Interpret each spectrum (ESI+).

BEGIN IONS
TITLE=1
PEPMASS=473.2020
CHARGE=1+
85.0291 24 C4H5O2+
109.1020 9 C8H13+
123.0450 9 C7H7O2+
123.1167 79 C9H15+
124.1205 12
125.0594 7 C7H9O2+
127.0386 14 C6H7O3+
145.0493 6 C6H9O4+
147.1174 11 C11H15+
149.0958 15 C10H13O+
159.0295 10 C6H7O5+
189.1266 14 C13H17O+
207.1376 100 C13H19O2+
208.1422 13
216.1242 9
222.1128 12
225.1485 33 C13H21O3+
260.1130 17
END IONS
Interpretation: C22H33O11+; most likely C22H32O11 as [M+H]+. No structure assigned. Confidence 0.93. RT 215 s.

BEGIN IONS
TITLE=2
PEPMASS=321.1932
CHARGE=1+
117.0328 9 C8H5O+
128.1184 5 C6H14N3+
145.0282 39 C9H5O2+
149.0585 6
177.0543 100 C10H9O3+
178.0570 12
248.1267 4
321.1927 6 C16H25N4O3+ precursor
END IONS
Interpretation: C16H25N4O3+; most likely C16H24N4O3 as [M+H]+. No structure assigned. Confidence 0.98. RT 165 s.
Chance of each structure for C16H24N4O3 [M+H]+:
- CN=C(N)NCCCCNC(=O)C=Cc1ccc(O)c(OC)c1 (in silico), p=20%
- not listed, p=80%

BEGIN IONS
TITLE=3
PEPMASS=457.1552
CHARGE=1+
73.0293 10 C3H5O2+
85.0288 51 C4H5O2+
91.0387 8 C3H7O3+
97.0286 41 C5H5O2+
109.0280 10 C6H5O2+
115.0387 50 C5H7O3+
127.0388 51 C6H7O3+
133.0495 39 C5H9O4+
145.0493 100 C6H9O4+
146.0541 6
163.0604 30 C6H11O5+
223.0615 8
241.0716 9 C11H13O6+
259.0819 9 C11H15O7+
273.2220 7
295.1024 14 C11H19O9+
414.3378 13
415.3401 9
END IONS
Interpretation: Ion formula C17H29O14+; adduct and structure open. Confidence 0.97. RT 242 s.

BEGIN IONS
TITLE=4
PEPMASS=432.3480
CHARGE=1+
147.1175 6 C11H15+
149.0945 3
161.1327 23 C12H17+
162.1366 3
163.1120 4
255.2104 18 C19H27+
256.2145 4
273.2222 53 C19H29O+
274.2254 13
385.3118 6 C26H41O2+ (CH5NO lost)
414.3374 100 C27H44NO2+ (H2O lost)
415.3400 30
416.3421 4
432.3492 13 C27H46NO3+ precursor
END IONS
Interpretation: C27H46NO3+; most likely C27H45NO3 as [M+H]+. No structure assigned. Confidence 0.99. RT 243 s.
Chance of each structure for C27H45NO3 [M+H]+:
- CC1CNC2(OC3CC4C5CCC6CC(O)CCC6(C)C5CCC4(C)C3C2C)C(O)C1, p=9%
- CC1CNC2C(C)C3C(CC4C5CCC6CC(O)CCC6(C)C5CCC43C)OC2(O)C1, p=4%
- CC1CNC2(CC1O)OC1CC3C4CCC5CC(O)CCC5(C)C4CCC3(C)C1C2C, p=4%
- not listed, p=83%

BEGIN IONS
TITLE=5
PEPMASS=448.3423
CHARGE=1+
156.1025 4 C8H14NO2+
161.1329 19 C12H17+
179.0340 6 C9H7O4+
255.2108 14 C19H27+
273.2210 35 C19H29O+
274.2239 10
383.2935 7 C26H39O2+ (CH7NO2 lost)
412.3231 4
414.3373 6
430.3318 100 C27H44NO3+ (H2O lost)
431.3357 28
432.3414 5
448.3436 22 C27H46NO4+ precursor
END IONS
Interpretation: Ion formula C27H46NO4+; adduct and structure open. Likely class: Steroids and steroid derivatives. Confidence 1.00. RT 247 s.

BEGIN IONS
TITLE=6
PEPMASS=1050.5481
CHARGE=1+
145.0489 13 C6H9O4+
163.0606 16 C6H11O5+
255.2110 16 C19H27+
273.2215 19 C19H29O+
295.1028 7 C11H19O9+
325.1134 8 C12H21O10+
414.3365 8 C27H44NO2+
415.3279 5
432.3478 17 C27H46NO3+
433.3505 6
435.2737 6 C25H39O6+
594.4011 9 C33H56NO8+
1032.5361 87 C50H82NO21+ (H2O lost)
1033.5392 50
1034.5427 16
1035.5457 4
1048.5337 6
1050.5486 100 C50H84NO22+ precursor
END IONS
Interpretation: C50H84NO22+; most likely C50H83NO22 as [M+H]+. No structure assigned. Likely class: Steroids and steroid derivatives. Confidence 0.97. RT 248 s.
Chance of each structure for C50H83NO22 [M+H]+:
- Lycoperoside H, CC1CNC2C(C)C3C(CC4C5CCC6CC(OC7OC(CO)C(OC8OC(CO)C(O)C(OC9OCC(O)C(O)C9O)C8OC8OC(CO)C(O)C(O)C8O)C(O)C7O)CCC6(C)C5CCC43C)OC2(O)C1, p=18%
- CC1CNC2(OC3CC4C5CCC6CC(OC7OC(CO)C(OC8OC(CO)C(O)C(OC9OCC(O)C(O)C9O)C8OC8OC(CO)C(O)C(O)C8O)C(O)C7O)CCC6(C)C5CCC4(C)C3C2C)C(O)C1 (in silico), p=15%
- not listed, p=67%

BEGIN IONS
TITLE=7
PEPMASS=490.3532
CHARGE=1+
121.0646 6 C8H9O+
161.0961 4 C11H13O+
161.1328 18 C12H17+
165.0912 6 C10H13O2+
178.1230 5 C11H16NO+
255.2107 18 C19H27+
273.2213 47 C19H29O+
274.2250 10
383.2943 27 C26H39O2+
384.2977 9
412.3218 33 C27H42NO2+ (C2H6O3 lost)
413.3235 11
430.3324 100 C27H44NO3+ (C2H4O2 lost)
431.3357 33
432.3381 5
472.3434 16 C29H46NO4+ (H2O lost)
473.3461 5
490.3528 45 C29H48NO5+ precursor
END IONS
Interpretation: Ion formula C29H48NO5+; adduct and structure open. Confidence 1.00. RT 253 s.

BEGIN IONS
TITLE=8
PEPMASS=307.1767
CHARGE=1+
114.1024 5 C5H12N3+
128.1174 11 C6H14N3+
135.0431 8
145.0289 10 C9H5O2+
147.0431 8
163.0390 100 C9H7O3+
164.0431 6
177.0558 5
233.1281 8 C13H17N2O2+ (C2H6N2O lost)
234.1146 10
251.1363 4
276.1324 4
307.1798 10 C15H23N4O3+ precursor
END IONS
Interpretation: C15H23N4O3+; most likely C15H22N4O3 as [M+H]+. No structure assigned. Confidence 0.93. RT 162 s.
Chance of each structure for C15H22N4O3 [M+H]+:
- CNC(=N)NCCCCNC(=O)C=Cc1ccc(O)c(O)c1 (in silico), p=12%
- CN(CCCCNC(=O)C=Cc1ccc(O)c(O)c1)C(=N)N (in silico), p=5%
- not listed, p=83%

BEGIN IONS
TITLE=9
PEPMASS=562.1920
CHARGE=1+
121.0642 11 C8H9O+
127.0376 5
135.0795 4
145.0287 15 C9H5O2+
145.0467 7
147.0448 5 C9H7O2+
163.0591 4
175.1492 6
177.0545 100 C10H9O3+
178.0566 12
187.1411 4
214.1544 4
253.1916 5
314.1385 60 C18H20NO4+
315.1393 14
410.3011 5
428.3186 7
456.1985 8
END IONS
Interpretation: C27H32NO12+; most likely C27H31NO12 as [M+H]+. No structure assigned. Confidence 0.94. RT 237 s.

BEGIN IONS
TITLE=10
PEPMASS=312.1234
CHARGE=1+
89.0393 4
117.0335 28 C8H5O+
134.0355 4
145.0283 100 C9H5O2+
146.0315 7
149.0594 22 C9H9O2+
177.0546 87 C10H9O3+
178.0579 8
END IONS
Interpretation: Ion formula C18H18NO4+; adduct and structure open. Confidence 1.00. RT 230 s.

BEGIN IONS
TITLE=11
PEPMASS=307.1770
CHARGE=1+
117.0335 10 C8H5O+
145.0283 51 C9H5O2+
146.0319 5
149.0596 8 C9H9O2+ (piece *C=Cc1ccc(O)c(OC)c1)
177.0547 100 C10H9O3+ feruloyl acylium
178.0581 10
248.1289 3 C14H18NO3+ (piece *CCCCNC(=O)C=Cc1ccc(O)c(OC)c1)
307.1768 4 C15H23N4O3+ precursor
END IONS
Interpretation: Level 2: Feruloyl agmatine | C15H22N4O3 | [M+H]+ | O=C(C=Cc1ccc(O)c(OC)c1)NCCCCN=C(N)N A positional isomer or stereoisomer could give the same spectrum. RT 189 s.

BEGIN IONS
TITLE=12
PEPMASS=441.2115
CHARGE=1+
119.0860 25 C9H11+
121.1006 15 C9H13+
127.0387 22 C6H7O3+
133.1014 42 C10H13+
134.1007 7
135.1171 15 C10H15+
137.0929 10
147.1164 9 C11H15+
159.0258 6
161.1308 7
175.1487 100 C13H19+
176.1506 16
177.0532 7
177.1639 19 C13H21+
191.1400 7
193.1575 15
205.1567 7
439.2323 8
END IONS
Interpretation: Ion formula C22H33O9+; adduct and structure open. Confidence 0.99. RT 251 s.

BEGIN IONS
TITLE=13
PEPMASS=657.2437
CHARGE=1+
162.0544 4
201.0546 33 C12H9O3+
202.0591 5
323.0917 100 C19H15O5+
324.0951 23
362.1039 6
458.1603 16 C27H24NO6+
459.1629 6
486.1549 23 C28H24NO7+
487.1589 8
END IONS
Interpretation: C36H37N2O10+; most likely C36H36N2O10 as [M+H]+. No structure assigned. Confidence 0.96. RT 235 s.
Chance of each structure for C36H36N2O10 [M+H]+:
- COc1cc(C2c3cc(O)c(OC)cc3C=C(C(=O)NCC(O)c3ccc(O)cc3)C2C(=O)NCC(O)c2ccc(O)cc2)ccc1O (in silico), p=9%
- COc1cc(C2Oc3c(OC)cc(C=CC(=O)NCC(O)c4ccc(O)cc4)cc3C2C(=O)NCC(O)c2ccc(O)cc2)ccc1O (in silico), p=4%
- not listed, p=87%

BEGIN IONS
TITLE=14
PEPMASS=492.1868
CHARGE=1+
137.0588 3
145.0286 16 C9H5O2+
177.0546 100 C10H9O3+
178.0585 16
312.1234 6 C18H18NO4+
313.1253 3
330.1336 7 C18H20NO5+
END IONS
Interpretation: Ion formula C24H30NO10+; adduct and structure open. Confidence 1.00. RT 204 s.

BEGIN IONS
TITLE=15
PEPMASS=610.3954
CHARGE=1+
147.1169 3
156.1019 3
161.1326 4 C12H17+
255.2107 24 C19H27+
256.2150 5
273.2231 4
303.0488 4
435.2739 11 C25H39O6+
436.2794 4
545.3456 4
574.3763 3
592.3846 100 C33H54NO8+ (H2O lost)
593.3880 41
594.3930 8
610.3949 34 C33H56NO9+ precursor
END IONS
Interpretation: C33H56NO9+; most likely C33H55NO9 as [M+H]+. No structure assigned. Confidence 0.95. RT 233 s.
Chance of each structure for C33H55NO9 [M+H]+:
- CC1C2C(CC3C4CCC5CC(OC6OC(CO)C(O)C(O)C6O)CCC5(C)C4CCC32C)OC12NCC(CO)CC2O (in silico), p=18%
- not listed, p=82%

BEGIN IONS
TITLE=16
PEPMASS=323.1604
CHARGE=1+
117.0339 12 C8H5O+
145.0282 61 C9H5O2+
146.0317 4
149.0606 15 C9H9O2+
177.0547 100 C10H9O3+
178.0570 8
END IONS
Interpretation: C16H23N2O5+; most likely C16H22N2O5 as [M+H]+. No structure assigned. Likely class: Cinnamic acids and derivatives. Confidence 1.00. RT 157 s.
Chance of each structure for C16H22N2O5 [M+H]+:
- Feruloyl lysine, COc1cc(C=CC(=O)NCCCCC(N)C(=O)O)ccc1O (in silico), p=12%
- COc1cc(C=CC(=O)NC(CCCCN)C(=O)O)ccc1O (in silico), p=3%
- not listed, p=85%

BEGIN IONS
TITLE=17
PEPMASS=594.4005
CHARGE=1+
147.1172 3
161.1323 8 C12H17+
255.2107 36 C19H27+
256.2148 8
273.2212 6 C19H29O+
435.2750 23 C25H39O6+
436.2777 7
547.3623 3
576.3901 100 C33H54NO7+ (H2O lost)
577.3923 44
578.3939 8
594.4004 20 C33H56NO8+ precursor
END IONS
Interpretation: C33H56NO8+; most likely C33H55NO8 as [M+H]+. No structure assigned. Confidence 0.94. RT 247 s.
Chance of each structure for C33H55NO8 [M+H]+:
- CC1CNC2(OC3CC4C5CCC6CC(OC7OC(CO)C(O)C(O)C7O)CCC6(C)C5CCC4(C)C3C2C)C(O)C1 (in silico), p=18%
- not listed, p=82%

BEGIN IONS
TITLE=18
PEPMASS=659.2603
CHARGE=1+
145.0285 5 C9H5O2+
177.0545 100 C10H9O3+
178.0576 14
312.1233 51 C18H18NO4+
313.1262 11
END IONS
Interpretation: Ion formula C36H39N2O10+; adduct and structure open. Confidence 0.94. RT 230 s.

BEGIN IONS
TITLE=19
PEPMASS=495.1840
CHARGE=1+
145.0283 4
147.1174 5 C11H15+
177.0542 12 C10H9O3+
203.0504 3
229.1202 12 C13H18NaO2+
245.0638 8 C8H14NaO7+
287.0380 6 C9H12NaO9+
289.0525 100 C9H14NaO9+
290.0564 9
291.0556 4
305.1047 4
323.1175 4
451.1932 6 C21H32NaO9+ (CO2 lost)
495.1841 35 C22H32NaO11+ precursor
END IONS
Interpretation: C22H32NaO11+; most likely C22H32O11 as [M+Na]+. No structure assigned. Confidence 0.96. RT 216 s.

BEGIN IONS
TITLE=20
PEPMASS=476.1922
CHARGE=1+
121.0649 16 C8H9O+
145.0286 16 C9H5O2+
177.0547 100 C10H9O3+
178.0578 11
314.1389 51 C18H20NO4+
315.1415 10
END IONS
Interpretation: C24H30NO9+; most likely C24H29NO9 as [M+H]+. No structure assigned. Confidence 0.99. RT 219 s.
Chance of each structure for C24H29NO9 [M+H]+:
- COc1cc(C=CC(=O)NCCc2ccc(O)cc2)ccc1OC1OC(CO)C(O)C(O)C1O, p=47%
- N-feruloyl tyramine-4-O-glucoside, COc1cc(C=CC(=O)NCCc2ccc(OC3OC(CO)C(O)C(O)C3O)cc2)ccc1O, p=30%
- not listed, p=23%

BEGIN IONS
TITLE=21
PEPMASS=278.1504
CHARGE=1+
72.0842 4
114.1032 17 C5H12N3+
119.0490 16 C8H7O+
131.1292 21
147.0437 100 C9H7O2+
148.0492 7
157.1079 9
187.0397 9
210.0669 5
220.0497 5
221.0593 9
222.0642 5
238.0636 12
248.0461 8
249.0539 16
250.0620 11
263.0720 6
266.0572 18
END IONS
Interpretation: C14H20N3O3+; most likely C14H19N3O3 as [M+H]+. No structure assigned. Confidence 0.94. RT 173 s.

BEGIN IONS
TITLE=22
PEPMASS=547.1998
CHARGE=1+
185.0442 3
223.0944 85 C10H16NaO4+
224.0976 16
383.1309 7 C16H24NaO9+
385.1472 100 C16H26NaO9+
386.1511 17
387.1532 4
547.1989 28 C22H36NaO14+ precursor
END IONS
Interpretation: C22H36NaO14+; most likely C22H36O14 as [M+Na]+. No structure assigned. Confidence 0.98. RT 201 s.

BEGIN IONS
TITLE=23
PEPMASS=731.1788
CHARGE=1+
163.0401 14
164.0409 3
177.0532 3
185.0442 13 C8H9O5+
195.0689 4
217.0473 24 C10H10NaO4+
218.0528 4
359.0685 7
373.1830 3
375.0660 4
377.0846 100 C16H18NaO9+
378.0898 23
379.0998 68 C16H20NaO9+
380.1062 6
END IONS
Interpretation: Ion formula C32H36NaO18+; adduct and structure open. Likely class: Organooxygen compounds. Confidence 0.98. RT 181 s.

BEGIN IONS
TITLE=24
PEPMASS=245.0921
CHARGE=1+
115.0542 9 C9H7+
117.0565 7
118.0652 4
130.0648 25 C9H8N+
132.0806 72 C9H10N+
133.0835 7
142.0661 23 C10H8N+
143.0734 6
156.0774 5
157.0769 15 C10H9N2+ (C3H4O3 lost)
158.0607 4
158.0841 15 C10H10N2+•
159.0920 100 C10H11N2+ (C3H2O3 lost)
160.0867 7
167.0600 14 C11H7N2+ (C2H6O3 lost)
184.0745 5
185.0703 46 C11H9N2O+ (C2H4O2 lost)
200.0707 4 C12H10NO2+ (CH3NO lost)
END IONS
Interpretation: Ion formula C13H13N2O3+; adduct and structure open. Confidence 0.99. RT 212 s.

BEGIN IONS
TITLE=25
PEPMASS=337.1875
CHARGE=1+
119.0493 11 C8H7O+
147.0439 22 C9H7O2+
175.0389 61 C10H7O3+
176.0423 6
207.0652 100 C11H11O4+
208.0685 9
337.1877 9 C16H25N4O4+ precursor
END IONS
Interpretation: Sinapoylagmatine, COc1cc(C=CC(=O)NCCCCN=C(N)N)cc(OC)c1O or a close isomer (C16H24N4O4, [M+H]+). Confidence 0.93. RT 197 s.
Chance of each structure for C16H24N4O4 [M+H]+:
- Sinapoylagmatine, COc1cc(C=CC(=O)NCCCCN=C(N)N)cc(OC)c1O, p=44%
- not listed, p=56%

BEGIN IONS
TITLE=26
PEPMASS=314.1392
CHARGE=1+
89.0391 3 C7H5+
91.0548 4 C7H7+ benzyl/tropylium
93.0692 5 C7H9+
103.0544 12 C8H7+
117.0331 20 C8H5O+
120.0810 4
121.0651 62 C8H9O+ (piece *CCc1ccc(O)cc1)
122.0692 4
145.0285 91 C9H5O2+
146.0316 7
149.0600 16 C9H9O2+ (piece *C=Cc1ccc(O)c(OC)c1)
177.0550 100 C10H9O3+ feruloyl acylium
178.0593 8
314.1395 4 C18H20NO4+ precursor
END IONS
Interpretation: [M+H]+, C18H19NO4, N(CCc1ccc(O)cc1)C(=O)C=Cc1ccc(O)c(OC)c1, feruloyltyramine [level 2]. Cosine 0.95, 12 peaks. Co-elutes with scan 20, which gives this ion as a fragment: possibly formed in the source. RT 218 s.

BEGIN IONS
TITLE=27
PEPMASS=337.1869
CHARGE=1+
114.1016 7
119.0492 15 C8H7O+
131.1284 7 C5H15N4+
147.0440 22 C9H7O2+
175.0387 50 C10H7O3+
176.0438 9
177.0545 7 C10H9O3+
179.0674 3
207.0657 100 C11H11O4+
208.0683 7
337.1865 11 C16H25N4O4+ precursor
END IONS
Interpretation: Sinapoylagmatine, COc1cc(C=CC(=O)NCCCCN=C(N)N)cc(OC)c1O or a close isomer (C16H24N4O4, [M+H]+). Confidence 0.93. RT 158 s.
Chance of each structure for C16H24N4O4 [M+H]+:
- Sinapoylagmatine, COc1cc(C=CC(=O)NCCCCN=C(N)N)cc(OC)c1O, p=33%
- not listed, p=67%

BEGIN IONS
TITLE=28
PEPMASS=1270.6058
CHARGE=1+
133.0495 10 C5H9O4+
135.0800 23 C9H11O+
145.0494 21 C6H9O4+
163.0600 40 C6H11O5+
255.2110 11 C19H27+
259.0816 10 C11H15O7+
273.2208 28 C19H29O+
295.1026 44 C11H19O9+
325.1129 39 C12H21O10+
383.2935 13 C26H39O2+
425.3052 16 C28H41O3+
443.3161 100 C28H43O4+
444.3187 31
605.3677 41
606.3723 16
1090.5447 9 C52H84NO23+
1268.5883 13
1270.6075 32 C58H96NO29+ precursor
END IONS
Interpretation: Ion formula C58H96NO29+; adduct and structure open. Confidence 0.95. RT 236 s.
Chance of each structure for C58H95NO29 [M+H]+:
- Esculeoside A, CC(=O)OC1CC(COC2OC(CO)C(O)C(O)C2O)CNC12OC1CC3C4CCC5CC(OC6OC(CO)C(OC7OC(CO)C(O)C(OC8OCC(O)C(O)C8O)C7OC7OC(CO)C(O)C(O)C7O)C(O)C6O)CCC5(C)C4CCC3(C)C1C2C, p=30%
- CC(=O)OC1C(OC2OC(CO)C(O)C(O)C2O)C(C)CNC12OC1CC3C4CCC5CC(OC6OC(CO)C(OC7OC(CO)C(O)C(OC8OCC(O)C(O)C8O)C7OC7OC(CO)C(O)C(O)C7O)C(O)C6O)CCC5(C)C4CCC3(C)C1C2C, p=4%
- not listed, p=66%

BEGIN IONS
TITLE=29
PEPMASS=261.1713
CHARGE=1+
103.0548 24 C8H7+
114.1022 6 C5H12N3+
131.0491 100 C9H7O+
132.0544 5
201.1413 4
202.1222 13 C13H16NO+ (CH5N3 lost)
244.1448 3
END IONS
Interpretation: C14H21N4O+; most likely C14H20N4O as [M+H]+. No structure assigned. Confidence 0.99. RT 221 s.
Chance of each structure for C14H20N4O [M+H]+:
- N-[4-(diaminomethylideneamino)butyl]-3-phenylprop-2-enamide, N=C(N)NCCCCNC(=O)C=Cc1ccccc1 (in silico), p=23%
- not listed, p=77%

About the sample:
Source given for the study: food metagenome
Acquired on: maXis
Sample: method: C18 reversed-phase UHPLC, maXis Impact, positive mode; material: tomato; extract: ethanol
Study: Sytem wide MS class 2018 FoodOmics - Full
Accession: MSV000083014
